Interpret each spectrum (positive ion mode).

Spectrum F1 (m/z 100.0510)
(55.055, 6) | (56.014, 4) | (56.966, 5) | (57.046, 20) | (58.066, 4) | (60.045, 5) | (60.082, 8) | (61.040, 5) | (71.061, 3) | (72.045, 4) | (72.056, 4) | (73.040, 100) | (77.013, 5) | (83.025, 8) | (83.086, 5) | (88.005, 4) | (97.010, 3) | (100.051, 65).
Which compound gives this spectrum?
Ion C3H6N3O+, likely [M+H]+ of C3H5N3O; structure open. Confidence 0.96. RT 1.0 min.
Peak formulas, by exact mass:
  m/z 100.051 precursor
  m/z 83.025 C3H3N2O+ (NH3 lost)
  m/z 73.040 C2H5N2O+ (HCN lost)
  m/z 60.045 C2H6NO+ (CN2 lost)
  m/z 57.046 C2H5N2+ (HNCO lost)
  m/z 56.014 C2H2NO+ (CH4N2 lost)
Chance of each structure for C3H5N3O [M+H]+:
  cyanomethylurea, N#CCNC(N)=O, p=15%
  5-amino-1H-imidazol-4-ol, Nc1[nH]cnc1O, p=7%
  N=C1OC(=N)C1N (in silico), p=6%
  4-amino-1,3-dihydroimidazol-2-one, Nc1c[nH]c(=O)[nH]1, p=5%
  2,5-dihydro-1H-1,3,5-triazin-6-one, O=C1NC=NCN1, p=5%
  none of these, p=62%

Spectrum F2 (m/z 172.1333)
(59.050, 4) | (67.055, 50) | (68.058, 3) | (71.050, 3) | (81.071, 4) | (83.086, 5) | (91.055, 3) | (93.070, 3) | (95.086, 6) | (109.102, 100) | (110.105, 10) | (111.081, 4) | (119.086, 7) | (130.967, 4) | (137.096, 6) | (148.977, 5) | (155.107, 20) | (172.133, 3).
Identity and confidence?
Ion formula C9H18NO2+; adduct and structure open. Confidence 1.00. RT 2.4 min.
Peak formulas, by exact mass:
  m/z 172.133 precursor
  m/z 155.107 C9H15O2+ (NH3 lost)
  m/z 137.096 C9H13O+ (H2O + NH3 lost)
  m/z 119.086 C9H11+ (2 H2O + NH3 lost)
  m/z 109.102 C8H13+ (CH5NO2 lost)
  m/z 95.086 C7H11+ (C2H7NO2 lost)
  m/z 83.086 C6H11+ (C3H7NO2 lost)
  m/z 81.071 C6H9+ (C3H9NO2 lost)
  m/z 67.055 C5H7+ (C4H11NO2 lost)

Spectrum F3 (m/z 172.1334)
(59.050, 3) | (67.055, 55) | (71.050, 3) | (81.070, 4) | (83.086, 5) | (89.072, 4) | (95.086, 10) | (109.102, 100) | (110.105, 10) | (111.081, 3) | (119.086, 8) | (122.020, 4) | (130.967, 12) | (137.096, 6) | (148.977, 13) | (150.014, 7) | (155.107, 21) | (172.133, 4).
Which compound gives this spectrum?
Ion C9H18NO2+, likely [M+NH4]+ of C9H14O2; structure open. Confidence 0.94. RT 3.3 min.
Peak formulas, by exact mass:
  m/z 172.133 precursor
  m/z 155.107 C9H15O2+ (NH3 lost)
  m/z 137.096 C9H13O+ (H2O + NH3 lost)
  m/z 119.086 C9H11+ (2 H2O + NH3 lost)
  m/z 109.102 C8H13+ (CH5NO2 lost)
  m/z 95.086 C7H11+ (C2H7NO2 lost)
  m/z 83.086 C6H11+ (C3H7NO2 lost)
  m/z 81.070 C6H9+ (C3H9NO2 lost)
  m/z 67.055 C5H7+ (C4H11NO2 lost)

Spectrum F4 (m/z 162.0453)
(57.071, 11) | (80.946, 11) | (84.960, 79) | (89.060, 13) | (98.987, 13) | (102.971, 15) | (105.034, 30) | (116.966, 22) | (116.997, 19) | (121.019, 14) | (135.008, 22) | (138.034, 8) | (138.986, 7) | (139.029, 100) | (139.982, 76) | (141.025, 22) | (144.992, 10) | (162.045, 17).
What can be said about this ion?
No confident match or formula. RT 2.1 min.

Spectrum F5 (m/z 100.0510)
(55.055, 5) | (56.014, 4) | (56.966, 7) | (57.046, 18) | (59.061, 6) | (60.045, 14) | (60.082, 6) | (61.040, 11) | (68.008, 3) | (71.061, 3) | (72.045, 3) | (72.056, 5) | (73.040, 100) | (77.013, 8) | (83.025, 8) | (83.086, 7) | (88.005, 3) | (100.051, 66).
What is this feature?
Ion C3H6N3O+, likely [M+H]+ of C3H5N3O; structure open. Confidence 0.95. RT 2.2 min.
Peak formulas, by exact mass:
  m/z 100.051 precursor
  m/z 83.025 C3H3N2O+ (NH3 lost)
  m/z 73.040 C2H5N2O+ (HCN lost)
  m/z 60.045 C2H6NO+ (CN2 lost)
  m/z 57.046 C2H5N2+ (HNCO lost)
Chance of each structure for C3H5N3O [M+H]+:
  cyanomethylurea, N#CCNC(N)=O, p=15%
  5-amino-1H-imidazol-4-ol, Nc1[nH]cnc1O, p=7%
  N=C1OC(=N)C1N (in silico), p=6%
  4-amino-1,3-dihydroimidazol-2-one, Nc1c[nH]c(=O)[nH]1, p=5%
  2,5-dihydro-1H-1,3,5-triazin-6-one, O=C1NC=NCN1, p=5%
  none of these, p=62%

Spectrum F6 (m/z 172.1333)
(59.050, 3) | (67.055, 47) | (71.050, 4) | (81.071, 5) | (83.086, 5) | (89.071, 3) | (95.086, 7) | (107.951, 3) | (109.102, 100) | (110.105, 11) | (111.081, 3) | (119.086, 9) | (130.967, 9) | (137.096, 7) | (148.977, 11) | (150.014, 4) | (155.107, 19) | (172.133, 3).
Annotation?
Ion C9H18NO2+, likely [M+NH4]+ of C9H14O2; structure open. Confidence 0.94. RT 3.0 min.
Peak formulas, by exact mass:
  m/z 172.133 precursor
  m/z 155.107 C9H15O2+ (NH3 lost)
  m/z 137.096 C9H13O+ (H2O + NH3 lost)
  m/z 119.086 C9H11+ (2 H2O + NH3 lost)
  m/z 109.102 C8H13+ (CH5NO2 lost)
  m/z 95.086 C7H11+ (C2H7NO2 lost)
  m/z 83.086 C6H11+ (C3H7NO2 lost)
  m/z 81.071 C6H9+ (C3H9NO2 lost)
  m/z 67.055 C5H7+ (C4H11NO2 lost)

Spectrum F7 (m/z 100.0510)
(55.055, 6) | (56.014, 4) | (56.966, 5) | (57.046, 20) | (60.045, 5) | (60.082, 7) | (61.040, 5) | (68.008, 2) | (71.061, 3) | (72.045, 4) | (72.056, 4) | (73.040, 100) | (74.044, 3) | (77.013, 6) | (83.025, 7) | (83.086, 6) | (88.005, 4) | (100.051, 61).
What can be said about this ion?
Ion C3H6N3O+, likely [M+H]+ of C3H5N3O; structure open. Confidence 0.96. RT 1.7 min.
Peak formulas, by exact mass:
  m/z 100.051 precursor
  m/z 83.025 C3H3N2O+ (NH3 lost)
  m/z 73.040 C2H5N2O+ (HCN lost)
  m/z 60.045 C2H6NO+ (CN2 lost)
  m/z 57.046 C2H5N2+ (HNCO lost)
Chance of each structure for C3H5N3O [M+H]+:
  cyanomethylurea, N#CCNC(N)=O, p=15%
  5-amino-1H-imidazol-4-ol, Nc1[nH]cnc1O, p=7%
  N=C1OC(=N)C1N (in silico), p=6%
  4-amino-1,3-dihydroimidazol-2-one, Nc1c[nH]c(=O)[nH]1, p=5%
  2,5-dihydro-1H-1,3,5-triazin-6-one, O=C1NC=NCN1, p=5%
  none of these, p=62%

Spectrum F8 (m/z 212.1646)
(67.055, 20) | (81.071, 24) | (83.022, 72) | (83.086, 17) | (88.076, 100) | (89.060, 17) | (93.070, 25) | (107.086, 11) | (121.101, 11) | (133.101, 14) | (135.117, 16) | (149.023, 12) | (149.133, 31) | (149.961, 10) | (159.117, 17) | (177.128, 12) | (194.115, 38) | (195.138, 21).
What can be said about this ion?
Ion formula C12H22NO2+; adduct and structure open. Confidence 1.00. RT 3.4 min.
Peak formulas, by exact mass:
  m/z 195.138 C12H19O2+ (NH3 lost)
  m/z 177.128 C12H17O+ (H2O + NH3 lost)
  m/z 159.117 C12H15+ (2 H2O + NH3 lost)
  m/z 149.133 C11H17+ (CH5NO2 lost)
  m/z 135.117 C10H15+ (C2H7NO2 lost)
  m/z 133.101 C10H13+ (C2H9NO2 lost)
  m/z 121.101 C9H13+ (C3H9NO2 lost)
  m/z 107.086 C8H11+ (C4H11NO2 lost)
  m/z 93.070 C7H9+ (C5H13NO2 lost)
  m/z 83.086 C6H11+ (C6H11NO2 lost)
  m/z 81.071 C6H9+ (C6H13NO2 lost)
  m/z 67.055 C5H7+ (C7H15NO2 lost)

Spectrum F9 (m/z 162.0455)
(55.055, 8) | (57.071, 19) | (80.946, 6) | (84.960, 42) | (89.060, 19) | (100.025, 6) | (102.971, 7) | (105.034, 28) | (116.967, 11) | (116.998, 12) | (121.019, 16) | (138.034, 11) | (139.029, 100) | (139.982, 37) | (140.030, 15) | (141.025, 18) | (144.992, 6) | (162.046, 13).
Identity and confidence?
Not annotated. RT 3.2 min.

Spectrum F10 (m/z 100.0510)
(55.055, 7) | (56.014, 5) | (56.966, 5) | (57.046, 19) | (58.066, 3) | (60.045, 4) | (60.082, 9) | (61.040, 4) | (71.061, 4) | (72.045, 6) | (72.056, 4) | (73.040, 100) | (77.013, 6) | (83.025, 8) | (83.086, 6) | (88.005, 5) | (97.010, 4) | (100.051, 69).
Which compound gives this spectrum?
Ion C3H6N3O+, likely [M+H]+ of C3H5N3O; structure open. Confidence 0.95. RT 0.9 min.
Peak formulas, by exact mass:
  m/z 100.051 precursor
  m/z 83.025 C3H3N2O+ (NH3 lost)
  m/z 73.040 C2H5N2O+ (HCN lost)
  m/z 60.045 C2H6NO+ (CN2 lost)
  m/z 57.046 C2H5N2+ (HNCO lost)
  m/z 56.014 C2H2NO+ (CH4N2 lost)
Chance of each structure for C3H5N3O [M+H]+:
  cyanomethylurea, N#CCNC(N)=O, p=15%
  5-amino-1H-imidazol-4-ol, Nc1[nH]cnc1O, p=7%
  N=C1OC(=N)C1N (in silico), p=6%
  4-amino-1,3-dihydroimidazol-2-one, Nc1c[nH]c(=O)[nH]1, p=5%
  2,5-dihydro-1H-1,3,5-triazin-6-one, O=C1NC=NCN1, p=5%
  none of these, p=62%

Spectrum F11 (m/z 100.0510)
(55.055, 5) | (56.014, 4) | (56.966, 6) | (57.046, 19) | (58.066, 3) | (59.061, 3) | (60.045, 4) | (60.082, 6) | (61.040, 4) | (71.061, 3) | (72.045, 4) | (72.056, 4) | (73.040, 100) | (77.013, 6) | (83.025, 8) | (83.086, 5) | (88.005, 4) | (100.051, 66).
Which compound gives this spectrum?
Ion C3H6N3O+, likely [M+H]+ of C3H5N3O; structure open. Confidence 0.95. RT 1.6 min.
Peak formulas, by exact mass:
  m/z 100.051 precursor
  m/z 83.025 C3H3N2O+ (NH3 lost)
  m/z 73.040 C2H5N2O+ (HCN lost)
  m/z 60.045 C2H6NO+ (CN2 lost)
  m/z 57.046 C2H5N2+ (HNCO lost)
  m/z 56.014 C2H2NO+ (CH4N2 lost)
Chance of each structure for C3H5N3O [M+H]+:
  cyanomethylurea, N#CCNC(N)=O, p=15%
  5-amino-1H-imidazol-4-ol, Nc1[nH]cnc1O, p=7%
  N=C1OC(=N)C1N (in silico), p=6%
  4-amino-1,3-dihydroimidazol-2-one, Nc1c[nH]c(=O)[nH]1, p=5%
  2,5-dihydro-1H-1,3,5-triazin-6-one, O=C1NC=NCN1, p=5%
  none of these, p=62%

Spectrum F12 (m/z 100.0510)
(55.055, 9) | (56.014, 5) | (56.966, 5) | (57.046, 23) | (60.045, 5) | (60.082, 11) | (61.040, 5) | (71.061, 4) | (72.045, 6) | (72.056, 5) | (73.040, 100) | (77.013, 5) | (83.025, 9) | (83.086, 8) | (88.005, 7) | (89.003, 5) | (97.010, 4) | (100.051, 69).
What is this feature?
Ion C3H6N3O+, likely [M+H]+ of C3H5N3O; structure open. Confidence 0.95. RT 0.5 min.
Peak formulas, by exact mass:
  m/z 100.051 precursor
  m/z 83.025 C3H3N2O+ (NH3 lost)
  m/z 73.040 C2H5N2O+ (HCN lost)
  m/z 60.045 C2H6NO+ (CN2 lost)
  m/z 57.046 C2H5N2+ (HNCO lost)
  m/z 56.014 C2H2NO+ (CH4N2 lost)
Chance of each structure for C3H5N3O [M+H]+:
  cyanomethylurea, N#CCNC(N)=O, p=15%
  5-amino-1H-imidazol-4-ol, Nc1[nH]cnc1O, p=7%
  N=C1OC(=N)C1N (in silico), p=6%
  4-amino-1,3-dihydroimidazol-2-one, Nc1c[nH]c(=O)[nH]1, p=5%
  2,5-dihydro-1H-1,3,5-triazin-6-one, O=C1NC=NCN1, p=5%
  none of these, p=62%

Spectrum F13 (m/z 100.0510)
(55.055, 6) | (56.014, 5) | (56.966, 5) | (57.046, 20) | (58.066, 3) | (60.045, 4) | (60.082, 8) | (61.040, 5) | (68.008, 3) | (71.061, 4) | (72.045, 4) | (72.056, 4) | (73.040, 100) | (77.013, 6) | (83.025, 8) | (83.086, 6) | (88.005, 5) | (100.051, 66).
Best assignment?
Ion C3H6N3O+, likely [M+H]+ of C3H5N3O; structure open. Confidence 0.95. RT 1.2 min.
Peak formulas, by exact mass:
  m/z 100.051 precursor
  m/z 83.025 C3H3N2O+ (NH3 lost)
  m/z 73.040 C2H5N2O+ (HCN lost)
  m/z 60.045 C2H6NO+ (CN2 lost)
  m/z 57.046 C2H5N2+ (HNCO lost)
  m/z 56.014 C2H2NO+ (CH4N2 lost)
Chance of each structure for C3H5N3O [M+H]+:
  cyanomethylurea, N#CCNC(N)=O, p=15%
  5-amino-1H-imidazol-4-ol, Nc1[nH]cnc1O, p=7%
  N=C1OC(=N)C1N (in silico), p=6%
  4-amino-1,3-dihydroimidazol-2-one, Nc1c[nH]c(=O)[nH]1, p=5%
  2,5-dihydro-1H-1,3,5-triazin-6-one, O=C1NC=NCN1, p=5%
  none of these, p=62%

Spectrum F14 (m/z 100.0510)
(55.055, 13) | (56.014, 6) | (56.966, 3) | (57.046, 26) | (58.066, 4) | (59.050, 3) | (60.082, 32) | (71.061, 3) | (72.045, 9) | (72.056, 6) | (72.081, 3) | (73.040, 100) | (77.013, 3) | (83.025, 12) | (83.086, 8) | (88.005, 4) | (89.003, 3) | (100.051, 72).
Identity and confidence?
Ion C3H6N3O+, likely [M+H]+ of C3H5N3O; structure open. Confidence 0.95. RT 0.1 min.
Peak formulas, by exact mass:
  m/z 100.051 precursor
  m/z 83.025 C3H3N2O+ (NH3 lost)
  m/z 73.040 C2H5N2O+ (HCN lost)
  m/z 57.046 C2H5N2+ (HNCO lost)
  m/z 56.014 C2H2NO+ (CH4N2 lost)
Chance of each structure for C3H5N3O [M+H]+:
  cyanomethylurea, N#CCNC(N)=O, p=15%
  5-amino-1H-imidazol-4-ol, Nc1[nH]cnc1O, p=7%
  N=C1OC(=N)C1N (in silico), p=6%
  4-amino-1,3-dihydroimidazol-2-one, Nc1c[nH]c(=O)[nH]1, p=5%
  2,5-dihydro-1H-1,3,5-triazin-6-one, O=C1NC=NCN1, p=5%
  none of these, p=62%

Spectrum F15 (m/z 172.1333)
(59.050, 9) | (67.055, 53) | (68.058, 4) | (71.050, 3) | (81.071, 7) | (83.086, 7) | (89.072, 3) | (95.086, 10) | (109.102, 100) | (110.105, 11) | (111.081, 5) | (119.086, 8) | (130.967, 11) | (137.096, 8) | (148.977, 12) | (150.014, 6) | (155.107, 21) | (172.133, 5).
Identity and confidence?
Ion C9H18NO2+, likely [M+NH4]+ of C9H14O2; structure open. Confidence 0.94. RT 3.6 min.
Peak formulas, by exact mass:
  m/z 172.133 precursor
  m/z 155.107 C9H15O2+ (NH3 lost)
  m/z 137.096 C9H13O+ (H2O + NH3 lost)
  m/z 119.086 C9H11+ (2 H2O + NH3 lost)
  m/z 111.081 C7H11O+ (C2H7NO lost)
  m/z 109.102 C8H13+ (CH5NO2 lost)
  m/z 95.086 C7H11+ (C2H7NO2 lost)
  m/z 83.086 C6H11+ (C3H7NO2 lost)
  m/z 81.071 C6H9+ (C3H9NO2 lost)
  m/z 67.055 C5H7+ (C4H11NO2 lost)
  m/z 59.050 C3H7O+ (C6H11NO lost)

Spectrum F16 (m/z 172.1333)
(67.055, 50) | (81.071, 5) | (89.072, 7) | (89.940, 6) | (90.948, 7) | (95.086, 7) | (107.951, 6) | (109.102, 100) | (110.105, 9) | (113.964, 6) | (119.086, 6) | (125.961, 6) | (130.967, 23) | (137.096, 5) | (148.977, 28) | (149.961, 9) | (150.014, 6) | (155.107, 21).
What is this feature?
Ion C9H18NO2+, likely [M+NH4]+ of C9H14O2; structure open. Confidence 0.92. RT 1.8 min.
Peak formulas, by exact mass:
  m/z 155.107 C9H15O2+ (NH3 lost)
  m/z 137.096 C9H13O+ (H2O + NH3 lost)
  m/z 119.086 C9H11+ (2 H2O + NH3 lost)
  m/z 109.102 C8H13+ (CH5NO2 lost)
  m/z 95.086 C7H11+ (C2H7NO2 lost)
  m/z 81.071 C6H9+ (C3H9NO2 lost)
  m/z 67.055 C5H7+ (C4H11NO2 lost)

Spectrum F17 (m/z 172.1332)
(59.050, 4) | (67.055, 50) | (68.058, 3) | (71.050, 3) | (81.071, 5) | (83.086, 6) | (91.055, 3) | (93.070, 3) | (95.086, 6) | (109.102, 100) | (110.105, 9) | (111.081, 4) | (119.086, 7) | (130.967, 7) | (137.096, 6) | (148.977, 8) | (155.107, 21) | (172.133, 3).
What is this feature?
Ion C9H18NO2+, likely [M+NH4]+ of C9H14O2; structure open. Confidence 0.95. RT 2.2 min.
Peak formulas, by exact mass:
  m/z 172.133 precursor
  m/z 155.107 C9H15O2+ (NH3 lost)
  m/z 137.096 C9H13O+ (H2O + NH3 lost)
  m/z 119.086 C9H11+ (2 H2O + NH3 lost)
  m/z 109.102 C8H13+ (CH5NO2 lost)
  m/z 95.086 C7H11+ (C2H7NO2 lost)
  m/z 83.086 C6H11+ (C3H7NO2 lost)
  m/z 81.071 C6H9+ (C3H9NO2 lost)
  m/z 67.055 C5H7+ (C4H11NO2 lost)
  m/z 59.050 C3H7O+ (C6H11NO lost)

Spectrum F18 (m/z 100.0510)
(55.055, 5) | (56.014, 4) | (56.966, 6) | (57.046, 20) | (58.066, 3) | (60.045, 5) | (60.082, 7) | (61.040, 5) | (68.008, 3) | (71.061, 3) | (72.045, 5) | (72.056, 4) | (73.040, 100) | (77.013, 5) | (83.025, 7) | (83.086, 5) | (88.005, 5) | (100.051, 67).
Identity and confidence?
Ion C3H6N3O+, likely [M+H]+ of C3H5N3O; structure open. Confidence 0.95. RT 1.4 min.
Peak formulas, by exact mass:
  m/z 100.051 precursor
  m/z 83.025 C3H3N2O+ (NH3 lost)
  m/z 73.040 C2H5N2O+ (HCN lost)
  m/z 60.045 C2H6NO+ (CN2 lost)
  m/z 57.046 C2H5N2+ (HNCO lost)
Chance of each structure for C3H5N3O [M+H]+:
  cyanomethylurea, N#CCNC(N)=O, p=15%
  5-amino-1H-imidazol-4-ol, Nc1[nH]cnc1O, p=7%
  N=C1OC(=N)C1N (in silico), p=6%
  4-amino-1,3-dihydroimidazol-2-one, Nc1c[nH]c(=O)[nH]1, p=5%
  2,5-dihydro-1H-1,3,5-triazin-6-one, O=C1NC=NCN1, p=5%
  none of these, p=62%

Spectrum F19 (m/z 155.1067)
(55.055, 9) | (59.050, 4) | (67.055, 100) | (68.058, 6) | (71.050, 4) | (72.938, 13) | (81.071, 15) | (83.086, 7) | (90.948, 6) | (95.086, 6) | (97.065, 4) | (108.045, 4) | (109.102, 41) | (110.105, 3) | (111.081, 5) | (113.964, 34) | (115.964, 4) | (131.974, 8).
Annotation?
Ion C9H15O2+, likely [M+H]+ of C9H14O2; structure open. Confidence 0.91. RT 2.5 min.
Peak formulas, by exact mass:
  m/z 111.081 C7H11O+ (C2H4O lost)
  m/z 109.102 C8H13+ (CH2O2 lost)
  m/z 95.086 C7H11+ (C2H4O2 lost)
  m/z 83.086 C6H11+ (C3H4O2 lost)
  m/z 81.071 C6H9+ (C3H6O2 lost)
  m/z 67.055 C5H7+ (C4H8O2 lost)
  m/z 59.050 C3H7O+ (C6H8O lost)
  m/z 55.055 C4H7+ (C5H8O2 lost)

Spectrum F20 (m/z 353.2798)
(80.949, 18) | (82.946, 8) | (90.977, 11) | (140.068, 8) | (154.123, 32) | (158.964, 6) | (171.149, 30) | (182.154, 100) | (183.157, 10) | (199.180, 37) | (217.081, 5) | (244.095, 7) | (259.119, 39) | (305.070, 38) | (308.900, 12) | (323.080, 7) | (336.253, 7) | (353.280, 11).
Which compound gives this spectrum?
No annotation. RT 3.7 min.

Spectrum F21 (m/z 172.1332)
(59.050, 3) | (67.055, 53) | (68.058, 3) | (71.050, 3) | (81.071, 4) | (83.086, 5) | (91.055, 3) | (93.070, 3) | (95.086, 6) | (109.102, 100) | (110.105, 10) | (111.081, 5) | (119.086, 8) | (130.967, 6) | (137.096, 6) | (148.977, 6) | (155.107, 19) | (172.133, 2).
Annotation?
Ion C9H18NO2+, likely [M+NH4]+ of C9H14O2; structure open. Confidence 0.95. RT 2.8 min.
Peak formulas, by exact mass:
  m/z 172.133 precursor
  m/z 155.107 C9H15O2+ (NH3 lost)
  m/z 137.096 C9H13O+ (H2O + NH3 lost)
  m/z 119.086 C9H11+ (2 H2O + NH3 lost)
  m/z 111.081 C7H11O+ (C2H7NO lost)
  m/z 109.102 C8H13+ (CH5NO2 lost)
  m/z 95.086 C7H11+ (C2H7NO2 lost)
  m/z 83.086 C6H11+ (C3H7NO2 lost)
  m/z 81.071 C6H9+ (C3H9NO2 lost)
  m/z 67.055 C5H7+ (C4H11NO2 lost)

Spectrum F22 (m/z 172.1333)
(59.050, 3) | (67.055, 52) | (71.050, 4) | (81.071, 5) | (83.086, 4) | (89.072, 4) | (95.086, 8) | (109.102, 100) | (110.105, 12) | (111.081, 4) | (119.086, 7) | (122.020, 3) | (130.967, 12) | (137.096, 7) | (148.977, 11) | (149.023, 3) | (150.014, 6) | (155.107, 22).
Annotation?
Ion formula C9H18NO2+; adduct and structure open. Confidence 1.00. RT 3.5 min.
Peak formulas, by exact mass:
  m/z 155.107 C9H15O2+ (NH3 lost)
  m/z 137.096 C9H13O+ (H2O + NH3 lost)
  m/z 119.086 C9H11+ (2 H2O + NH3 lost)
  m/z 111.081 C7H11O+ (C2H7NO lost)
  m/z 109.102 C8H13+ (CH5NO2 lost)
  m/z 95.086 C7H11+ (C2H7NO2 lost)
  m/z 83.086 C6H11+ (C3H7NO2 lost)
  m/z 81.071 C6H9+ (C3H9NO2 lost)
  m/z 71.050 C4H7O+ (C5H11NO lost)
  m/z 67.055 C5H7+ (C4H11NO2 lost)

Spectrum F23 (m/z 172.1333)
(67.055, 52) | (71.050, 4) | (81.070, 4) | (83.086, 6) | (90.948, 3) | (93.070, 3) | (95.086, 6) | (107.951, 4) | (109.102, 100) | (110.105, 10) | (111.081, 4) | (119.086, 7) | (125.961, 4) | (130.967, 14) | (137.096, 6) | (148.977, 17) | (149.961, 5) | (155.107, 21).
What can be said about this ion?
Ion C9H18NO2+, likely [M+NH4]+ of C9H14O2; structure open. Confidence 0.94. RT 2.0 min.
Peak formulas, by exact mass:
  m/z 155.107 C9H15O2+ (NH3 lost)
  m/z 137.096 C9H13O+ (H2O + NH3 lost)
  m/z 119.086 C9H11+ (2 H2O + NH3 lost)
  m/z 111.081 C7H11O+ (C2H7NO lost)
  m/z 109.102 C8H13+ (CH5NO2 lost)
  m/z 95.086 C7H11+ (C2H7NO2 lost)
  m/z 83.086 C6H11+ (C3H7NO2 lost)
  m/z 81.070 C6H9+ (C3H9NO2 lost)
  m/z 67.055 C5H7+ (C4H11NO2 lost)

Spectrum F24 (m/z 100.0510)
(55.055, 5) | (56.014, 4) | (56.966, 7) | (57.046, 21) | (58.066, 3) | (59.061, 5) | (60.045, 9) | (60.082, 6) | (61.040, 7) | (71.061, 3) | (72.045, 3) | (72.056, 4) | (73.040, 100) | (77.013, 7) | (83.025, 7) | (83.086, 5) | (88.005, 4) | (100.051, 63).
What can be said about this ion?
Ion C3H6N3O+, likely [M+H]+ of C3H5N3O; structure open. Confidence 0.95. RT 2.1 min.
Peak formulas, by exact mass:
  m/z 100.051 precursor
  m/z 83.025 C3H3N2O+ (NH3 lost)
  m/z 73.040 C2H5N2O+ (HCN lost)
  m/z 60.045 C2H6NO+ (CN2 lost)
  m/z 57.046 C2H5N2+ (HNCO lost)
Chance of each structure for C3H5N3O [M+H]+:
  cyanomethylurea, N#CCNC(N)=O, p=15%
  5-amino-1H-imidazol-4-ol, Nc1[nH]cnc1O, p=7%
  N=C1OC(=N)C1N (in silico), p=6%
  4-amino-1,3-dihydroimidazol-2-one, Nc1c[nH]c(=O)[nH]1, p=5%
  2,5-dihydro-1H-1,3,5-triazin-6-one, O=C1NC=NCN1, p=5%
  none of these, p=62%

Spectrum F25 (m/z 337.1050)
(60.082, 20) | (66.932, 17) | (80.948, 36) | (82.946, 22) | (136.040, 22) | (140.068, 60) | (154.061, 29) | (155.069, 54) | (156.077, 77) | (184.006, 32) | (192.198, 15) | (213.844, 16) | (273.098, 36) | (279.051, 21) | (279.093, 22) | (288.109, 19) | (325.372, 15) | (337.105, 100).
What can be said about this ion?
Not annotated. RT 3.3 min.

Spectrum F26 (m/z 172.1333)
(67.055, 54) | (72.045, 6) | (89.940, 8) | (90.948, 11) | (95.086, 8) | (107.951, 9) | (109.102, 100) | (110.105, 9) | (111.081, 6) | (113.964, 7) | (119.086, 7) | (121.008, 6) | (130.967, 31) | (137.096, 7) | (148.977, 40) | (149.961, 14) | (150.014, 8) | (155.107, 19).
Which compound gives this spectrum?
Ion C9H18NO2+, likely [M+NH4]+ of C9H14O2; structure open. Confidence 0.91. RT 1.1 min.
Peak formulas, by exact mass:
  m/z 155.107 C9H15O2+ (NH3 lost)
  m/z 137.096 C9H13O+ (H2O + NH3 lost)
  m/z 119.086 C9H11+ (2 H2O + NH3 lost)
  m/z 111.081 C7H11O+ (C2H7NO lost)
  m/z 109.102 C8H13+ (CH5NO2 lost)
  m/z 95.086 C7H11+ (C2H7NO2 lost)
  m/z 67.055 C5H7+ (C4H11NO2 lost)

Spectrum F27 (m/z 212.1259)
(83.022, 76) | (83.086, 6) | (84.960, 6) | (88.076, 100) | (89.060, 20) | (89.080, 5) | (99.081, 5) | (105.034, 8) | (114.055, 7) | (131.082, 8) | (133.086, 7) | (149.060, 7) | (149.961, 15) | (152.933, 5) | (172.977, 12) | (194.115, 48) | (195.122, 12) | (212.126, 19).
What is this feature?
Ion C9H19NNaO3+, likely [M+Na]+ of C9H19NO3; structure open. Class: Carboxylic acids and derivatives. This ion alone may not settle the call. Confidence 0.92. RT 1.8 min.
Peak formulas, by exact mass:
  m/z 212.126 precursor
  m/z 194.115 C9H17NNaO2+ (H2O lost)
  m/z 133.086 C6H13O3+ (C3H6NNa lost)
  m/z 114.055 C5H8NO2+ (C4H11NaO lost)
  m/z 99.081 C6H11O+ (C3H8NNaO2 lost)
  m/z 89.060 C4H9O2+ (C5H10NNaO lost)
  m/z 88.076 C4H10NO+ (C5H9NaO2 lost)
  m/z 83.086 C6H11+ (C3H8NNaO3 lost)

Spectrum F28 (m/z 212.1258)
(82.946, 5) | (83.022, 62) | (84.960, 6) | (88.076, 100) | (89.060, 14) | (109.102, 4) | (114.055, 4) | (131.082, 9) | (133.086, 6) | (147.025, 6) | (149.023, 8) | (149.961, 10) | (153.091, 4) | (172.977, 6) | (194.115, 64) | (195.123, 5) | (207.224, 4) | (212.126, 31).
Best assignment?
Ion C9H19NNaO3+, likely [M+Na]+ of C9H19NO3; structure open. This ion alone may not settle the call. Confidence 0.92. RT 2.0 min.
Peak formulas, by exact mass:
  m/z 212.126 precursor
  m/z 194.115 C9H17NNaO2+ (H2O lost)
  m/z 153.091 C9H13O2+ (H6NNaO lost)
  m/z 133.086 C6H13O3+ (C3H6NNa lost)
  m/z 89.060 C4H9O2+ (C5H10NNaO lost)
  m/z 88.076 C4H10NO+ (C5H9NaO2 lost)

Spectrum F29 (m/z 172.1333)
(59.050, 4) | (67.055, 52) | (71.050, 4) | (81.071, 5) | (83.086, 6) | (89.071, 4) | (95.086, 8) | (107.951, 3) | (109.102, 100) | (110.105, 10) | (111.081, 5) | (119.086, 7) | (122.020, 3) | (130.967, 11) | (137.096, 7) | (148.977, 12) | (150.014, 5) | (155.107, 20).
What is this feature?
Ion C9H18NO2+, likely [M+NH4]+ of C9H14O2; structure open. Confidence 0.94. RT 3.1 min.
Peak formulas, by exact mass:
  m/z 155.107 C9H15O2+ (NH3 lost)
  m/z 137.096 C9H13O+ (H2O + NH3 lost)
  m/z 119.086 C9H11+ (2 H2O + NH3 lost)
  m/z 111.081 C7H11O+ (C2H7NO lost)
  m/z 109.102 C8H13+ (CH5NO2 lost)
  m/z 95.086 C7H11+ (C2H7NO2 lost)
  m/z 83.086 C6H11+ (C3H7NO2 lost)
  m/z 81.071 C6H9+ (C3H9NO2 lost)
  m/z 67.055 C5H7+ (C4H11NO2 lost)

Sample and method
MS platform: Q Exactive
Study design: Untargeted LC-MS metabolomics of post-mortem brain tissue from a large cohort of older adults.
Material: standard mix
Run type: standard
Study: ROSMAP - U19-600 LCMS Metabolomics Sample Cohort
